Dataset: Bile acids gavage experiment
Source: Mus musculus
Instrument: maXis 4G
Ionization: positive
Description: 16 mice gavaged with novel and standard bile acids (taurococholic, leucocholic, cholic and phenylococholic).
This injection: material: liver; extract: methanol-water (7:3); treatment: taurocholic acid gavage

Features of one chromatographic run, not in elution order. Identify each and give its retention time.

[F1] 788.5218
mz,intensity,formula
120.9697,6,C2H2O4P+
133.0876,6,
145.1271,9,
164.0104,12,C4H7NO4P+
184.0748,100,
185.0781,13,
186.0771,8,
191.1308,5,
647.5158,6,C40H72O4P+
649.5209,6,C43H69O4+
Interpretation: Level 4: C45H75NO8P+. RT 9.1 min.

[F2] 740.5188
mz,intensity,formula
164.0072,23,
184.0701,23,
239.2307,15,
313.2766,49,C22H35N+•
330.2744,19,
361.2719,19,
599.4988,100,
600.4988,33,C38H66NO4+
601.5103,59,
602.5176,11,C38H68NO4+
Interpretation: Composition C41H75NO8P+; not identified further. Likely class: Glycerophospholipids. RT 13.2 min.

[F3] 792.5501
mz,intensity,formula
119.0897,10,
164.0102,12,C4H7NO4P+
184.0753,100,C12H10NO+
185.0756,11,
649.5084,18,
650.5135,10,
651.5326,58,
652.5316,38,
653.5342,9,
790.5265,15,
Interpretation: Composition C45H79NO8P+; not identified further. Likely class: Glycerophospholipids. RT 13.2 min.

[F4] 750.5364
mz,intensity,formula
184.0732,100,C5H15NO4P+
191.1255,8,
201.1676,7,
266.2878,6,
279.2673,9,
327.2236,9,
364.2565,14,
385.2697,29,
386.2752,7,
509.2839,7,
Interpretation: Ion formula probably C43H77NO7P+. RT 8.9 min.

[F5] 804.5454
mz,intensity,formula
86.1032,5,
146.9834,14,
184.0745,100,C5H15NO4P+
185.0780,5,
621.4846,15,C34H70O7P+
622.4936,7,
745.4832,8,C43H70O8P+
804.5461,10,C46H79NO8P+ (precursor)
Interpretation: Lipid PC 38:7 (C46H78NO8P, [M+H]+); chains and positions are not fixed. RT 10.0 min.

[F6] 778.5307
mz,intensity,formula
146.9835,20,
184.0744,100,C5H15NO4P+
595.4702,9,C32H68O7P+
596.4694,5,
719.4627,5,C41H68O8P+
720.4650,4,C40H67NO8P+
778.5312,11,C44H77NO8P+ (precursor)
Interpretation: Lipid PC 36:6 (C44H76NO8P, [M+H]+); chains and positions are not fixed. RT 8.9 min.

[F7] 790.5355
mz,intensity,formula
164.0098,36,
184.0742,100,C5H15NO4P+
265.2580,11,
646.4833,13,
649.5193,27,
650.5232,15,
651.5285,16,
745.4626,11,
786.5104,9,
787.5112,10,
Interpretation: Ion formula probably C45H77NO8P+. Likely class: Glycerophospholipids. RT 9.8 min.

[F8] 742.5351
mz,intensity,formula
95.0910,14,
120.9699,14,
133.0900,13,
164.0060,19,
177.1645,14,C13H21+
184.0746,83,C5H15NO4P+
263.2308,14,
599.5111,16,
601.5107,100,
602.5256,22,C35H73NO4P+
Interpretation: Composition C41H77NO8P+; not identified further. Likely class: Glycerophospholipids. RT 9.7 min.
